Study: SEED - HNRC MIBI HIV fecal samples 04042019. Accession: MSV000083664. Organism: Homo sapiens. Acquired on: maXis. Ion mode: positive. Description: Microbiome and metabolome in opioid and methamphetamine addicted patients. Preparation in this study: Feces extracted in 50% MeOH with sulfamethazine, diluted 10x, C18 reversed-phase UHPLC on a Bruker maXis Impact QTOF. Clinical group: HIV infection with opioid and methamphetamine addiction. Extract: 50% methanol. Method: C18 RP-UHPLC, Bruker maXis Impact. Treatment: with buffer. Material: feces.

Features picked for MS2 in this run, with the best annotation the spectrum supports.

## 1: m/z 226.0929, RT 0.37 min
110.0345|11.1 C4H4N3O+ (C4H8N2O2 lost)
135.0297|48.2 C5H3N4O+ (C3H9NO2 lost)
136.0320|2.4
152.0560|100.0 C5H6N5O+ protonated guanine
153.0403|15.2 C5H5N4O2+ (C3H7NO lost)
What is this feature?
[M+H]+, C8H11N5O3, Nc1nc2c(ncn2COCCO)c(=O)[nH]1, Acyclovir [level 2]. (Organoheterocyclic compounds / Imidazopyrimidines)

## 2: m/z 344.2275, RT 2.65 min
87.0464|3.4
89.0594|100.0 C4H9O2+ from *CCOCCO
90.0631|8.6
129.1008|5.3
133.0851|42.7 C6H13O3+ from *CCOCCOCCO
134.0869|6.1
177.1093|15.8
325.1216|3.3
327.2015|5.7 C14H31O8+ (NH3 lost)
Which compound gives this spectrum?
[M+NH4]+ of C14H30O8: heptaethylene glycol, OCCOCCOCCOCCOCCOCCOCCO. (p = 0.95).
Ranked candidates for C14H30O8 [M+NH4]+: 95% heptaethylene glycol, OCCOCCOCCOCCOCCOCCOCCO; 5% other

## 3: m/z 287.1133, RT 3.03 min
145.0772|10.2
147.0924|4.8
157.0730|6.6
158.0837|10.7 C10H10N2+•
172.0862|100.0 C10H10N3+ (C4H5NO3 lost)
173.1064|68.3 C11H13N2+ (C3H2N2O3 lost)
174.1100|7.1
189.1029|6.0
198.0665|35.2
198.1009|14.5
199.0701|9.2
200.0795|15.1
216.0765|37.3 C11H10N3O2+ (C3H5NO lost)
216.1120|15.5 C12H14N3O+ (C2HNO2 lost)
243.0864|92.6 C12H11N4O2+ (C2H4O lost)
244.1052|24.4
269.1017|7.5 C14H13N4O2+ (H2O lost)
287.1134|86.4 C14H15N4O3+ (precursor)
Which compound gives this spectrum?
Composition C14H15N4O3+; not identified further. Likely class: Pteridines and derivatives. (p = 1.00)

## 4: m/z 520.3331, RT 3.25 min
87.0446|5.9 C4H7O2+
89.0598|90.7 C4H9O2+ from *CCOCCO
90.0637|3.1
131.0700|6.1 C6H11O3+
133.0855|100.0 C6H13O3+ from *CCOCCOCCO
134.0894|8.1
175.0953|2.8 C8H15O4+
177.1117|36.9 C8H17O4+ from *CCOCCOCCOCCO
178.1154|3.4
221.1368|6.4 C10H21O5+ from *CCOCCOCCOCCOCCO
265.1641|3.1
371.2290|2.1
459.2792|3.6
503.3055|13.3 C22H47O12+ (NH3 lost)
504.3067|3.8
520.3325|2.1 C22H50NO12+ (precursor)
What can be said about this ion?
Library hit: undecaethylene glycol; C22H46O12; [M+NH4]+; OCCOCCOCCOCCOCCOCCOCCOCCOCCOCCOCCO.

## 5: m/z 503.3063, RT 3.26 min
84.0792|5.2
89.0603|77.9 C4H9O2+ from *CCOCCO
90.0637|5.7
129.1029|5.1
133.0857|100.0 C6H13O3+ from *CCOCCOCCO
134.0874|7.9
173.0906|5.0
175.0931|4.9
177.1105|16.5
240.1314|4.6
415.1875|4.0
What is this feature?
C22H46O12, seen as [M+H]+. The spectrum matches undecaethylene glycol, C(COCCOCCOCCOCCOCCOCCOCCOCCOCCO)OCCO (MSI level 2). Compound class: Organic oxygen compounds > Organooxygen compounds.

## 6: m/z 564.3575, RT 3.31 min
87.0444|4.7 C4H7O2+
89.0597|38.2 C4H9O2+
90.0632|3.9
129.1023|3.9
131.0711|5.6
133.0851|100.0 C6H13O3+
134.0896|5.3
175.0964|7.0 C8H15O4+
177.1114|41.0 C8H17O4+
178.1154|4.1
221.1376|9.4 C10H21O5+
265.1634|3.6 C12H25O6+
309.1894|3.5 C14H29O7+
459.2839|2.4
503.3037|3.1 C22H47O12+ (C2H7NO lost)
547.3304|21.5 C24H51O13+ (NH3 lost)
548.3359|6.3
564.3578|2.9 C24H54NO13+ (precursor)
Identity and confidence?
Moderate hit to dodecaethylene glycol, OCCOCCOCCOCCOCCOCCOCCOCCOCCOCCOCCOCCO; C24H50O13 as [M+NH4]+. The formula is firmer than the structure.

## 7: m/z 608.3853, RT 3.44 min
86.0939|2.2
87.0442|4.7 C4H7O2+
89.0600|65.4 C4H9O2+
103.0390|2.7
117.0912|4.2 C6H13O2+
131.0695|4.5
132.0730|2.2
133.0851|100.0 C6H13O3+
134.0878|5.6
175.0952|5.3
177.1119|37.4 C8H17O4+
178.1157|2.7
221.1367|8.6 C10H21O5+
265.1642|3.5 C12H25O6+
309.1915|2.5
591.3556|16.9 C26H55O14+ (NH3 lost)
592.3621|6.9
608.3854|4.4 C26H58NO14+ (precursor)
Annotation?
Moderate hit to HO-PEG13-OH, OCCOCCOCCOCCOCCOCCOCCOCCOCCOCCOCCOCCOCCO; C26H54O14 as [M+NH4]+. The formula is firmer than the structure.

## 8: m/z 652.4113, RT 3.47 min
87.0441|4.0 C4H7O2+
89.0596|37.9 C4H9O2+
90.0630|2.9
131.0699|6.8 C6H11O3+
133.0854|100.0 C6H13O3+
134.0890|4.9
175.0954|7.5 C8H15O4+
177.1116|52.5 C8H17O4+
178.1148|5.0
221.1375|9.7 C10H21O5+
265.1651|5.2
309.1900|4.7
353.2143|4.1
397.2426|2.5
591.3541|3.2
635.3847|27.2
636.3859|11.5
652.4107|13.9 C28H62NO15+ (precursor)
Best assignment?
C28H58O15, [M+NH4]+: HO-PEG14-OH or an isomer (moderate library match). OCCOCCOCCOCCOCCOCCOCCOCCOCCOCCOCCOCCOCCOCCO

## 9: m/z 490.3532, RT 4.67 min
156.0991|4.7
161.0954|5.1 C11H13O+
161.1313|8.7 C12H17+
165.0893|6.0
255.2105|11.4 C19H27+
273.2217|44.4 C19H29O+
274.2237|9.8
383.2953|22.5
384.2974|7.8
412.3214|29.1 C27H42NO2+ (C2H6O3 lost)
413.3249|13.1
414.3365|8.0 C27H44NO2+ (C2H4O3 lost)
430.3316|100.0 C27H44NO3+ (C2H4O2 lost)
431.3359|32.1
432.3379|6.5
472.3395|20.0 C29H46NO4+ (H2O lost)
473.3440|7.0
490.3528|51.3 C29H48NO5+ (precursor)
Which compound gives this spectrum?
Ion C29H48NO5+, likely [M+H]+ of C29H47NO5; structure open. Likely class: Steroids and steroid derivatives. (p = 0.94).
Ranked candidates for C29H47NO5 [M+H]+: 15% CC(=O)OC1CC(CO)CNC12OC1CC3C4CCC5CC(O)CCC5(C)C4CCC3(C)C1C2C (in silico); 3% CC(=O)OC1CCC2(C)C(CCC3C2CCC2(C)C3CC3OC4(NCC(CO)CC4O)C(C)C32)C1 (in silico); 82% other

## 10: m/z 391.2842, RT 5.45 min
95.0857|34.4 C7H11+
107.0842|36.1 C8H11+
133.1006|55.8 C10H13+
145.1009|61.3 C11H13+
147.1150|75.6
157.1018|29.9
161.1320|89.3 C12H17+
173.1332|38.7
185.1304|32.0
199.1474|38.6 C15H19+ (C9H20O4 lost)
211.1469|31.4 C16H19+ (C8H20O4 lost)
213.1651|51.2
215.1795|63.4 C16H23+ (C8H16O4 lost)
309.2583|73.9
310.2636|29.2
327.2667|68.0 C23H35O+ (CH2O2 + H2O lost)
337.2502|58.4 C24H33O+ (3 H2O lost)
355.2614|100.0 C24H35O2+ (2 H2O lost)
Annotation?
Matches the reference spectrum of 12-Ketolithocholic acid. Formula C24H38O4, ion [M+H]+, structure CC(CCC(=O)O)C1CCC2C3CCC4CC(O)CCC4(C)C3CC(=O)C12C. (Lipids and lipid-like molecules / Steroids and steroid derivatives)

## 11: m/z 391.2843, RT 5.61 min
133.1008|12.8 C10H13+
145.1007|70.0 C11H13+
147.1156|19.1 C11H15+
149.1320|25.4 C11H17+
159.1163|19.1 C12H15+
161.1323|13.5 C12H17+
199.1479|23.5 C15H19+ (C9H20O4 lost)
201.1629|20.2 C15H21+ (C9H18O4 lost)
213.1627|19.0 C16H21+ (C8H18O4 lost)
215.1775|22.8
227.1800|12.8
245.1530|9.9 C16H21O2+ (C8H18O2 lost)
309.2570|100.0 C23H33+ (CH6O4 lost)
310.2603|18.7
319.2404|12.0 C24H31+ (H8O4 lost)
337.2527|27.8 C24H33O+ (3 H2O lost)
355.2624|50.4 C24H35O2+ (2 H2O lost)
356.2679|10.0
Which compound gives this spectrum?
Level 2: 12-Ketolithocholic acid | C24H38O4 | [M+H]+ | CC(CCC(=O)O)C1CCC2C3CCC4CC(O)CCC4(C)C3CC(=O)C12C

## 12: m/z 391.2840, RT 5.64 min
119.0861|13.0 C9H11+
133.1005|12.1 C10H13+
145.1009|72.6 C11H13+
147.1163|16.6 C11H15+
149.1318|21.5 C11H17+
159.1158|15.9 C12H15+
161.1316|12.9 C12H17+
199.1478|27.1 C15H19+ (C9H20O4 lost)
201.1637|19.9 C15H21+ (C9H18O4 lost)
213.1636|20.5 C16H21+ (C8H18O4 lost)
215.1782|24.7 C16H23+ (C8H16O4 lost)
227.1780|15.4 C17H23+ (C7H16O4 lost)
309.2574|100.0 C23H33+ (CH6O4 lost)
310.2589|21.2
319.2422|14.2 C24H31+ (H8O4 lost)
337.2518|19.2 C24H33O+ (3 H2O lost)
355.2632|53.2 C24H35O2+ (2 H2O lost)
356.2663|18.3
What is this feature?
Level 2: 12-Ketolithocholic acid | C24H38O4 | [M+H]+ | C(=O)(O)CCC(C)C1CCC2C3CCC4CC(O)CCC4(C)C3CC(=O)C12C

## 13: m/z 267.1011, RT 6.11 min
91.0538|1.2 C7H7+ (C10H8O3 lost)
103.0535|1.1 C8H7+ (C9H8O3 lost)
165.0547|4.5 C9H9O3+ (C8H6 lost)
166.0765|0.9
168.0923|1.0
178.0768|1.8
179.0848|3.5 C14H11+ (C3H4O3 lost)
180.0910|1.7
181.0649|1.8 C13H9O+ (C4H6O2 lost)
195.0801|1.0 C14H11O+ (C3H4O2 lost)
196.0877|6.3 C14H12O+•
211.1105|7.5 C15H15O+ (C2O2 lost)
212.1134|1.0
223.0750|13.2 C15H11O2+ (C2H4O lost)
224.0822|19.6 C15H12O2+•
225.0865|2.8
252.0770|2.7 C16H12O3+•
267.1009|100.0 C17H15O3+ (precursor)
Best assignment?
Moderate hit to 5-Methyl-7-methoxyisoflavone, COc1cc(C)c2c(=O)c(-c3ccccc3)coc2c1; C17H14O3 as [M+H]+. The formula is firmer than the structure.

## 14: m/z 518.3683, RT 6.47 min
89.0592|26.4
121.0648|47.2 C8H9O+
133.0856|54.2
147.0808|29.6 C10H11O+
165.0900|40.6 C10H13O2+
177.1108|10.6
209.1162|15.5 C12H17O3+
217.1623|8.0
219.1743|100.0 C15H23O+
220.1743|8.5
263.2000|55.9 C17H27O2+
264.2023|10.5
403.2287|25.9
478.2791|30.0
478.7867|13.6
497.3326|10.7
515.3312|35.1
516.3340|9.5
What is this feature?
Ion C27H52NO8+, likely [M+NH4]+ of C27H48O8; structure open. (p = 0.94)

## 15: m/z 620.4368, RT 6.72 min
89.0596|41.4 C4H9O2+
121.0642|26.4 C8H9O+
133.0853|86.9 C6H13O3+
147.0798|19.3 C10H11O+
149.0953|10.1 C10H13O+
165.0903|35.8 C10H13O2+
177.1114|40.2 C8H17O4+
209.1162|14.9 C12H17O3+
221.1376|8.6 C10H21O5+
233.1895|74.8 C16H25O+
234.1931|13.1
277.2155|100.0 C18H29O2+
278.2188|19.9
321.2415|15.6 C20H33O3+
491.2841|17.3 C24H43O10+ (C8H19N lost)
603.4094|34.0 C32H59O10+ (NH3 lost)
604.4127|12.8
620.4362|25.8 C32H62NO10+ (precursor)
What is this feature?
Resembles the [M+NH4]+ spectrum of Nonoxynol-9 (CCCCCCCCCc1ccc(OCCOCCOCCOCCOCCOCCOCCOCCOCCO)cc1, m/z 634.4525); the precursor differs by -CH2. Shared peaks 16, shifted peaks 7. That gives C32H58O10 ([M+NH4]+). Treat the relationship as a lead only.

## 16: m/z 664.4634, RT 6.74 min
89.0596|45.9 C4H9O2+
121.0642|25.5 C8H9O+
133.0855|96.9 C6H13O3+
147.0798|19.6 C10H11O+
149.0956|11.8 C10H13O+
165.0902|31.6 C10H13O2+
177.1118|42.8 C8H17O4+
209.1168|14.1 C12H17O3+
221.1375|11.4 C10H21O5+
233.1893|66.9 C16H25O+
234.1934|10.9
277.2157|100.0 C18H29O2+
278.2191|19.9
321.2416|15.2 C20H33O3+
535.3117|11.5 C26H47O11+ (C8H19N lost)
647.4362|37.4 C34H63O11+ (NH3 lost)
648.4393|13.8
664.4630|43.0 C34H66NO11+ (precursor)
Which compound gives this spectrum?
Ion C34H66NO11+, likely [M+NH4]+ of C34H62O11; structure open. (p = 0.95).
Ranked candidates for C34H62O11 [M+NH4]+: 47% Oxtoxynol-10, CC(C)(C)CC(C)(C)c1ccc(OCCOCCOCCOCCOCCOCCOCCOCCOCCOCCO)cc1; 9% CCCCCCCCc1ccc(OCCOCCOCCOCCOCCOCCOCCOCCOCCOCCO)cc1; 3% CCCCCC(C)(C)c1ccc(OCCOCCOCCOCCOCCOCCOCCOCCOCCOCCO)cc1; 41% other

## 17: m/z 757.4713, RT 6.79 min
133.0859|1.3 C6H13O3+
277.2163|0.5 C18H29O2+
755.4499|0.9
757.4703|100.0 C38H70NaO13+ (precursor)
What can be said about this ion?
Ion C38H70NaO13+, likely [M+Na]+ of C38H70O13; structure open. This ion alone may not settle the call. (p = 0.92)

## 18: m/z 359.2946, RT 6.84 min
81.0701|21.0 C6H9+
93.0698|35.9 C7H9+
95.0860|35.4 C7H11+
107.0847|45.5 C8H11+
109.1002|44.6 C8H13+
121.1009|59.6 C9H13+
133.1006|22.4 C10H13+
135.1159|100.0 C10H15+
147.1157|27.0 C11H15+
149.1325|69.6 C11H17+
161.1329|22.9 C12H17+ (C12H22O2 lost)
163.1116|18.7 C11H15O+ (C13H24O lost)
163.1473|48.9 C12H19+ (C12H20O2 lost)
175.1471|18.6 C13H19+ (C11H20O2 lost)
189.1645|22.4
195.1377|22.6 C12H19O2+ (C12H20 lost)
203.1795|23.8 C15H23+ (C9H16O2 lost)
359.2963|31.1 C24H39O2+ (precursor)
What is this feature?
Composition C24H39O2+; not identified further. Likely class: Steroids and steroid derivatives. (p = 1.00)

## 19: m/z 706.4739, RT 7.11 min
87.0439|94.3 C4H7O2+
89.0596|5.7 C4H9O2+
121.0645|14.2 C8H9O+
131.0696|12.6 C6H11O3+
133.0857|11.8 C6H13O3+
147.0801|13.4 C10H11O+
165.0904|20.2 C10H13O2+
175.0965|6.6 C8H15O4+
177.1119|5.3 C8H17O4+
209.1169|7.6 C12H17O3+
219.1219|18.9 C10H19O5+
233.1897|46.5 C16H25O+
234.1924|6.7
259.2041|6.1 C18H27O+
277.2157|68.1 C18H29O2+
278.2188|14.2
321.2416|9.5 C20H33O3+
706.4738|100.0 C36H68NO12+ (precursor)
Identity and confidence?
Ion C36H68NO12+, likely [M+NH4]+ of C36H64O12; structure open. (p = 0.98).
Ranked candidates for C36H64O12 [M+NH4]+: 20% CCCCCCCCc1ccc(OCCOCCOCCOCCOCCOCCOCCOCCOCCOCCOC(C)=O)cc1; 13% CC(=O)OCCOCCOCCOCCOCCOCCOCCOCCOCCOCCOc1ccc(C(C)(C)CC(C)(C)C)cc1 (in silico); 67% other

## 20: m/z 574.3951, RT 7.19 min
87.0442|100.0 C4H7O2+
88.0469|4.4
89.0594|3.8
121.0644|17.1 C8H9O+
131.0697|6.3 C6H11O3+
133.0857|6.9 C6H13O3+
147.0799|9.5 C10H11O+
165.0901|18.8 C10H13O2+
191.1050|3.8
209.1163|8.0 C12H17O3+
219.1207|10.6
233.1899|39.5 C16H25O+
234.1924|6.6
277.2160|46.9 C18H29O2+
278.2195|9.9
321.2396|4.3
445.2469|4.0
574.3932|32.6 C30H56NO9+ (precursor)
Annotation?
Ion C30H56NO9+, likely [M+NH4]+ of C30H52O9; structure open. (p = 0.99).
Ranked candidates for C30H52O9 [M+NH4]+: 18% CC(=O)OCCOCCOCCOCCOCCOCCOCCOc1ccc(C(C)(C)CC(C)(C)C)cc1 (in silico); 17% CCCCCCCCc1ccc(OCCOCCOCCOCCOCCOCCOCCOC(C)=O)cc1; 4% CCCCCCCCc1ccc(OCCOCCOCCOCCOCCOCCOCCOCC=O)cc1; 61% other
